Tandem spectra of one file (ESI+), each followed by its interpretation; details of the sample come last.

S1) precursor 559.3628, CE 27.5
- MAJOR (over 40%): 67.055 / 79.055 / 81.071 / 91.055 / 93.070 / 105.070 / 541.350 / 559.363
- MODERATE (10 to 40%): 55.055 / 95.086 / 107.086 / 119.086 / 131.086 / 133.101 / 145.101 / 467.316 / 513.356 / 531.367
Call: Fragments: 105.070 C8H9+, 93.070 C7H9+, 91.055 C7H7+, 81.071 C6H9+, 79.055 C6H7+, 67.055 C5H7+. Ion formula C33H51O7+; adduct and structure open.

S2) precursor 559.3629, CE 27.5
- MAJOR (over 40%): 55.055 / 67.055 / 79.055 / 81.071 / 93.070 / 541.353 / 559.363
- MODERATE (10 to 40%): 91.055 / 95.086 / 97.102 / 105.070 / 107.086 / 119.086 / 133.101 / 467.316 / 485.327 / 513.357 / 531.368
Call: Peaks explained: 541.353 C33H49O6+, 67.055 C5H7+. Ion formula C33H51O7+; adduct and structure open.

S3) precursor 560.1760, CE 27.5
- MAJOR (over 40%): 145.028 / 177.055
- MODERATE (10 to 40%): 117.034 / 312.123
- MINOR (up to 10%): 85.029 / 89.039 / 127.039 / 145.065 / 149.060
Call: Ion C27H30NO12+, likely [M+H]+ of C27H29NO12; structure open.

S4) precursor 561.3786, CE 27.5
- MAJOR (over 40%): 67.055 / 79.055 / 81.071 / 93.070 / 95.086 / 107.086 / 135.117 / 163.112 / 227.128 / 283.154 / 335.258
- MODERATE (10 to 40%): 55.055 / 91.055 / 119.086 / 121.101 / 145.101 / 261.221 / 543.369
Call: Assigned ions: 227.128 C12H19O4+, 95.086 C7H11+, 93.070 C7H9+. Ion formula C33H53O7+; adduct and structure open.

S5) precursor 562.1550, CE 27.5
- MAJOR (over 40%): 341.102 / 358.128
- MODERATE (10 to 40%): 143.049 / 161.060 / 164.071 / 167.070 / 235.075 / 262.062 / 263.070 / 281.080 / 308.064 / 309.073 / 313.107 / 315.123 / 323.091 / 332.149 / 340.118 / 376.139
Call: Main product ions: 358.128 C19H20NO6+, 341.102 C19H17O6+. Best ion formula, uncertain: C26H28NO13+.

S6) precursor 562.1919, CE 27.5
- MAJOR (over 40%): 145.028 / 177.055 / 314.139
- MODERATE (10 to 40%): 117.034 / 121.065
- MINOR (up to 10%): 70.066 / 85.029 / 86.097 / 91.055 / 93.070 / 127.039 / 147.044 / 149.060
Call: Peaks explained: 314.139 C18H20NO4+, 177.055 C10H9O3+. Ion C27H32NO12+, likely [M+H]+ of C27H31NO12; structure open.

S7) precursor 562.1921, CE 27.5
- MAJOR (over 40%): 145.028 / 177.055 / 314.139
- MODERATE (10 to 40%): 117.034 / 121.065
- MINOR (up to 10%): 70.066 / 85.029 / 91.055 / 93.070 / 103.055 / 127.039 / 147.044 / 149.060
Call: Fragments: 314.139 C18H20NO4+, 177.055 C10H9O3+. Ion C27H32NO12+, likely [M+H]+ of C27H31NO12; structure open. Likely class: Organooxygen compounds.

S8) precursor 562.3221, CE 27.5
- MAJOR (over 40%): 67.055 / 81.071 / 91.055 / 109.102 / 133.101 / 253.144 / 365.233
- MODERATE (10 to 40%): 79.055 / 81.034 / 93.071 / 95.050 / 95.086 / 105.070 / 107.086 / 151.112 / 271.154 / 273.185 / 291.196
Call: Assigned ions: 365.233 C21H33O5+, 253.144 C14H21O4+, 133.101 C10H13+, 81.071 C6H9+. Ion C27H48NO11+, likely [M+NH4]+ of C27H44O11; structure open.

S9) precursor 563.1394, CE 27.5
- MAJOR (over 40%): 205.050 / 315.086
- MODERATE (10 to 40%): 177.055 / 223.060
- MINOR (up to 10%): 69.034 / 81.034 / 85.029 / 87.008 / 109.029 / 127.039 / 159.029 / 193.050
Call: Peaks explained: 315.086 C17H15O6+, 205.050 C11H9O4+. Ion C26H27O14+, likely [M+H]+ of C26H26O14; structure open.

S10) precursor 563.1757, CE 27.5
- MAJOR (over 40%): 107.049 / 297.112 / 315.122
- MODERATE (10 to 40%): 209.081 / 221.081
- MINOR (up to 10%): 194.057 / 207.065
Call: Fragment formulas: 315.122 C18H19O5+, 297.112 C18H17O4+. Ion C27H31O13+, likely [M+H]+ of C27H30O13; structure open.

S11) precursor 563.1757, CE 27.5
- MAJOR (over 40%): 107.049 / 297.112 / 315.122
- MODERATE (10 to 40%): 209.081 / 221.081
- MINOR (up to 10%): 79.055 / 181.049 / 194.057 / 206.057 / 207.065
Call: Peaks explained: 315.122 C18H19O5+, 297.112 C18H17O4+, 221.081 C12H13O4+, 209.081 C11H13O4+, 207.065 C11H11O4+, 107.049 C7H7O+. Ion C27H31O13+, likely [M+H]+ of C27H30O13; structure open.

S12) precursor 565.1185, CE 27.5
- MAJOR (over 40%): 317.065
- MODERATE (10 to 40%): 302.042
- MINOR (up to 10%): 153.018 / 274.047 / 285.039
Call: Main product ions: 317.065 C16H13O7+, 285.039 C15H9O6+, 153.018 C7H5O4+. Ion C25H25O15+, likely [M+H]+ of C25H24O15; structure open. Likely class: Flavonoids.

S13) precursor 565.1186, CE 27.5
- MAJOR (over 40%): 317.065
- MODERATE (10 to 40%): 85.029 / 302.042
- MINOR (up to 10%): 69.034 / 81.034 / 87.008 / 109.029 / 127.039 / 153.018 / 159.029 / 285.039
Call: Assigned ions: 317.065 C16H13O7+, 85.029 C4H5O2+. Isorhamnetin 3-(6''-malonylglucoside), COc1cc(-c2oc3cc(O)cc(O)c3c(=O)c2OC2OC(COC(=O)CC(=O)O)C(O)C(O)C2O)ccc1O or a close isomer (C25H24O15, [M+H]+). Likely class: Flavonoids.
Structure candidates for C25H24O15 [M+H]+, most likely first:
  Isorhamnetin 3-(6''-malonylglucoside), COc1cc(-c2oc3cc(O)cc(O)c3c(=O)c2OC2OC(COC(=O)CC(=O)O)C(O)C(O)C2O)ccc1O 0.48
  none of these 0.52

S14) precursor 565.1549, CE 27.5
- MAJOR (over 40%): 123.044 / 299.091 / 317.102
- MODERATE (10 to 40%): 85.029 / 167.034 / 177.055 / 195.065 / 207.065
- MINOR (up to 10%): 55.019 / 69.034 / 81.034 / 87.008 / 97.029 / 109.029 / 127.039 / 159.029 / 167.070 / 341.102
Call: Ion C26H29O14+, likely [M+H]+ of C26H28O14; structure open.

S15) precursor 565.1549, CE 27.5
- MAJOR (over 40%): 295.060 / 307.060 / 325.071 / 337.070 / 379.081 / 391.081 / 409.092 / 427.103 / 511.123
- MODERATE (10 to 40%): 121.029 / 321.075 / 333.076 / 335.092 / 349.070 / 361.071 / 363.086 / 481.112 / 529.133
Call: Assigned ions: 511.123 C26H23O11+, 427.103 C22H19O9+. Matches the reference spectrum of Isoschaftoside. Formula C26H28O14, ion [M+H]+, structure O=c1cc(-c2ccc(O)cc2)oc2c(C3OC(CO)C(O)C(O)C3O)c(O)c(C3OCC(O)C(O)C3O)c(O)c12. Could also be Schaftoside (O=c1cc(-c2ccc(O)cc2)oc2c(C3OCC(O)C(O)C3O)c(O)c(C3OC(CO)C(O)C(O)C3O)c(O)c12).

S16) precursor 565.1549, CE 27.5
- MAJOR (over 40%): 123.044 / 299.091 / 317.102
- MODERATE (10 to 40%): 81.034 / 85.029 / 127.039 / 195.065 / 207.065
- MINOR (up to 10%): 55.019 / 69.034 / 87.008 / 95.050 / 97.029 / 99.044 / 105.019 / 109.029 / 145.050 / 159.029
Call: Fragments: 317.102 C17H17O6+, 299.091 C17H15O5+, 123.044 C7H7O2+. Ion C26H29O14+, likely [M+H]+ of C26H28O14; structure open.

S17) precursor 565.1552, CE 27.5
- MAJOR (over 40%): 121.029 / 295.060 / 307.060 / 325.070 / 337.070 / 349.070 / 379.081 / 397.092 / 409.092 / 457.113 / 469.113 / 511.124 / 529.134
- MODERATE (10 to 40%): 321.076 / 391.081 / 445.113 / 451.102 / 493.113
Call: Fragments: 469.113 C24H21O10+, 397.092 C21H17O8+, 337.070 C19H13O6+, 325.070 C18H13O6+, 307.060 C18H11O5+, 295.060 C17H11O5+. Putatively Schaftoside (C26H28O14, [M+H]+): c1(-c2cc(=O)c3c(O)c(C4OC(CO)C(O)C(O)C4O)c(O)c(C4OCC(O)C(O)C4O)c3o2)ccc(O)cc1 The isomer Isoschaftoside (O=c1cc(-c2ccc(O)cc2)oc2c(C3OC(CO)C(O)C(O)C3O)c(O)c(C3OCC(O)C(O)C3O)c(O)c12) fits about as well.

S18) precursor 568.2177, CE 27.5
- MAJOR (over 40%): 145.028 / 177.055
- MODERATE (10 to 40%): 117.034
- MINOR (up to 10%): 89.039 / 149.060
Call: Assigned ions: 177.055 C10H9O3+, 145.028 C9H5O2+, 117.034 C8H5O+. Ion formula C30H34NO10+; adduct and structure open.

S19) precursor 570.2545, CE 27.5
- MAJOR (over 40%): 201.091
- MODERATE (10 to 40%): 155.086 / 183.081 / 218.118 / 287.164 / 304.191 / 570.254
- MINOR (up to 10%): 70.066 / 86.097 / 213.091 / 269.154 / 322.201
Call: Fragment formulas: 304.191 C18H26NO3+, 287.164 C18H23O3+, 218.118 C13H16NO2+, 201.091 C13H13O2+, 183.081 C13H11O+, 155.086 C12H11+. Best ion formula, uncertain: C27H40NO12+.

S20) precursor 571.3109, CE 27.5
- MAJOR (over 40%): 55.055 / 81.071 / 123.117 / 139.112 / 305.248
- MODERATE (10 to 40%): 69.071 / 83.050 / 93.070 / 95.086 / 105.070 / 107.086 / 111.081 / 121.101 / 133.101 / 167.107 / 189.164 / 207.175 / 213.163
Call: Peaks explained: 139.112 C9H15O+, 123.117 C9H15+, 81.071 C6H9+, 55.055 C4H7+. Ion formula C29H47O11+; adduct and structure open.

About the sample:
Species named by the depositors: Portulaca oleracea
Mass spectrometer: Q Exactive
Data set: Reference metabolome of Portulaca oleracea, several tissues, redundant spectra removed
